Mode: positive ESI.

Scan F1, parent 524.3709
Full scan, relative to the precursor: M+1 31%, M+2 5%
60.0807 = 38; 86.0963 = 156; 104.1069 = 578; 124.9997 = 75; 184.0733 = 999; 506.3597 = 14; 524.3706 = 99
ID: lysophosphatidylcholine; LPC 18:0; C26H54NO7P; [M+H]+. Retention time: 4.3 min. Collision energy 35.
Fragment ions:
86.0963 = C5H12N+
104.1069 = C5H14NO+
124.9997 = C2H6O4P+
184.0733 = C5H15NO4P+
524.3706 = C26H55NO7P+ (precursor)

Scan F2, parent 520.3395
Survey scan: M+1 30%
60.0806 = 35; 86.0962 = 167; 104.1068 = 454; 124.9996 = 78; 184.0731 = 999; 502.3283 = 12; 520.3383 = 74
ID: Lipid: LPC 18:2 (C26H50NO7P, [M+H]+). Double-bond position and branching are not determined. Retention time: 4.3 min. Collision energy 35.
Fragment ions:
86.0962 = C5H12N+
104.1068 = C5H14NO+
124.9996 = C2H6O4P+
184.0731 = C5H15NO4P+
520.3383 = C26H51NO7P+ (precursor)

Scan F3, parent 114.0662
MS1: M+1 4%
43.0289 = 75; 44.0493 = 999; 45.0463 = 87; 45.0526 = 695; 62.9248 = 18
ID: Ion formula C4H8N3O+; adduct and structure open. May be an in-source fragment. Confidence 1.00. Retention time: 4.3 min. Collision energy 35.
Fragment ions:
44.0493 = C2H6N+

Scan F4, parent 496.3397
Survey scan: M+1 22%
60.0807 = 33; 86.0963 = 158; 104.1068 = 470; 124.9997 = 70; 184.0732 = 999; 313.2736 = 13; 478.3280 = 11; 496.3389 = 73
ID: Lipid: LPC 16:0 (C24H50NO7P, [M+H]+). Retention time: 4.3 min. Collision energy 35.
Fragment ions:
86.0963 = C5H12N+
104.1068 = C5H14NO+
124.9997 = C2H6O4P+
184.0732 = C5H15NO4P+
496.3389 = C24H51NO7P+ (precursor)

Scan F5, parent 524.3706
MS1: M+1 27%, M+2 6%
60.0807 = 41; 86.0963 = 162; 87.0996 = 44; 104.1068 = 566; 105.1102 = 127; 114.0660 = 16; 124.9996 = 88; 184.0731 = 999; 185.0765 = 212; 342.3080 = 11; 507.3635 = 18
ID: Level 3: LPC 18:0 | C26H54NO7P | [M+H]+. Retention time: 4.3 min. Collision energy 35.
Fragment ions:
60.0807 = C3H10N+
86.0963 = C5H12N+
104.1068 = C5H14NO+
124.9996 = C2H6O4P+
184.0731 = C5H15NO4P+

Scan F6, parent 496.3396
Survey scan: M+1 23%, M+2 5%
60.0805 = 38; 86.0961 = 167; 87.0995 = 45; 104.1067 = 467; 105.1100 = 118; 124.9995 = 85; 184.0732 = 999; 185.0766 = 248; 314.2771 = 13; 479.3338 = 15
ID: Fragments are those of a lysophosphatidylcholine. Mass fits LPC 16:0, C24H50NO7P, as [M+H]+. Retention time: 4.3 min. Collision energy 35.
Fragment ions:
86.0961 = C5H12N+
104.1067 = C5H14NO+
124.9995 = C2H6O4P+
184.0732 = C5H15NO4P+

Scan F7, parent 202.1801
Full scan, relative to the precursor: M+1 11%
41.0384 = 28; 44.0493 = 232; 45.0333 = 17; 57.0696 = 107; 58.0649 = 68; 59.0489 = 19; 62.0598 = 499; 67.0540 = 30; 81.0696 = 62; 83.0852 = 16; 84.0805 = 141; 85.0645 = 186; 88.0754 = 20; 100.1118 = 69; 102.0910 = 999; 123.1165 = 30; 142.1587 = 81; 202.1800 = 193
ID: 4-Hydroxy-1-(2-hydroxyethyl)-2,2,6,6-tetramethylpiperidine, C11H23NO2, [M+H]+, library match (level 2). SMILES CC1(C)CC(O)CC(C)(C)N1CCO. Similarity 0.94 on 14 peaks. Retention time: 4.3 min. Collision energy 35.
Fragment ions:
41.0384 = C3H5+
44.0493 = C2H6N+
45.0333 = C2H5O+
57.0696 = C4H9+
58.0649 = C3H8N+
59.0489 = C3H7O+
62.0598 = C2H8NO+
67.0540 = C5H7+
81.0696 = C6H9+
83.0852 = C6H11+
84.0805 = C5H10N+ tetrahydropyridinium (piperidine type)
85.0645 = C5H9O+
88.0754 = C4H10NO+
102.0910 = C5H12NO+
123.1165 = C9H15+
202.1800 = C11H24NO2+ (precursor)

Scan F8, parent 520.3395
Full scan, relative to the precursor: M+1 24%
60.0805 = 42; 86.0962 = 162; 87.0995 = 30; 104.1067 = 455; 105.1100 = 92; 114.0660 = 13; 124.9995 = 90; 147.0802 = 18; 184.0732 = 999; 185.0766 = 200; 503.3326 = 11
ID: Level 3: LPC 18:2 | C26H50NO7P | [M+H]+. Double-bond position and branching are not determined. Retention time: 4.3 min. Collision energy 35.
Fragment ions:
60.0805 = C3H10N+
86.0962 = C5H12N+
104.1067 = C5H14NO+
124.9995 = C2H6O4P+
184.0732 = C5H15NO4P+

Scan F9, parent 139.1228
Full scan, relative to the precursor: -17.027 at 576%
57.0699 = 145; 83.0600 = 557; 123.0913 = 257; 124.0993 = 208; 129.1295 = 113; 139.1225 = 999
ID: C8H15N2+; most likely C8H14N2 as [M+H]+. No structure assigned. Confidence 0.94. Retention time: 4.3 min. Collision energy 35.
Fragment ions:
57.0699 = C4H9+
83.0600 = C4H7N2+
123.0913 = C7H11N2+
139.1225 = C8H15N2+ (precursor)

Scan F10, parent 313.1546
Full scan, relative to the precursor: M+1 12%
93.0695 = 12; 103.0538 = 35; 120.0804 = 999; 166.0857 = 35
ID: Phe-Phe, NC(Cc1ccccc1)C(=O)NC(Cc1ccccc1)C(=O)O or a close isomer (C18H20N2O3, [M+H]+). Likely class: Carboxylic acids and derivatives. Confidence 0.96. Retention time: 4.3 min. Collision energy 35.
Fragment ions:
120.0804 = C8H10N+
Candidates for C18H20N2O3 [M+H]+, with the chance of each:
0.96 Phe-Phe, NC(Cc1ccccc1)C(=O)NC(Cc1ccccc1)C(=O)O
0.04 other

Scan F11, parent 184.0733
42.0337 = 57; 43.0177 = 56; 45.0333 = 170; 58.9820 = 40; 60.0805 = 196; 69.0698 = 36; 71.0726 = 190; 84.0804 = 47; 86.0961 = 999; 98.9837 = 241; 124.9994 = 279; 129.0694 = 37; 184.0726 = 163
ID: Ion formula C5H15NO4P+; adduct and structure open. May be an in-source fragment. Confidence 1.00. Retention time: 4.3 min. Collision energy 35.
Fragment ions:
42.0337 = C2H4N+
43.0177 = C2H3O+
45.0333 = C2H5O+
60.0805 = C3H10N+
84.0804 = C5H10N+
86.0961 = C5H12N+
98.9837 = H4O4P+
124.9994 = C2H6O4P+
184.0726 = C5H15NO4P+ (precursor)

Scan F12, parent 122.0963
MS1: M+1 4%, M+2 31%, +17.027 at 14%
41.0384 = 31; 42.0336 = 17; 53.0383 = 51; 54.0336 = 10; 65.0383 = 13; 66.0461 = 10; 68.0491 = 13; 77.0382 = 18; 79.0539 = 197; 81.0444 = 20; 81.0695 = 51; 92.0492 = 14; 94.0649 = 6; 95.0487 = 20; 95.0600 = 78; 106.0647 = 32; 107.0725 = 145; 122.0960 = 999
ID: C8H12N+; most likely C8H11N as [M+H]+. No structure assigned. Confidence 0.99. Retention time: 4.3 min. Collision energy 35.
Fragment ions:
41.0384 = C3H5+
42.0336 = C2H4N+
53.0383 = C4H5+
54.0336 = C3H4N+
65.0383 = C5H5+
68.0491 = C4H6N+
77.0382 = C6H5+
79.0539 = C6H7+
81.0695 = C6H9+
92.0492 = C6H6N+
106.0647 = C7H8N+
107.0725 = C7H9N+•
122.0960 = C8H12N+ (precursor)
Candidates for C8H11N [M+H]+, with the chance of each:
0.38 2,4,6-Trimethylpyridine, Cc1cc(C)nc(C)c1
0.15 2,3,6-trimethylpyridine, Cc1ccc(C)c(C)n1
0.47 other

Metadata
Species: Homo sapiens
Acquired on: Thermo Orbitrap Fusion Lumos Tribrid
Sample: material: bone marrow serum; method: HILIC positive; treatment: CD19 CAR T cell therapy; time: day 28 after CAR T infusion; clinical group: leukemia, short-term responder to CD19 CAR T therapy; outcome: Short term responders
Project: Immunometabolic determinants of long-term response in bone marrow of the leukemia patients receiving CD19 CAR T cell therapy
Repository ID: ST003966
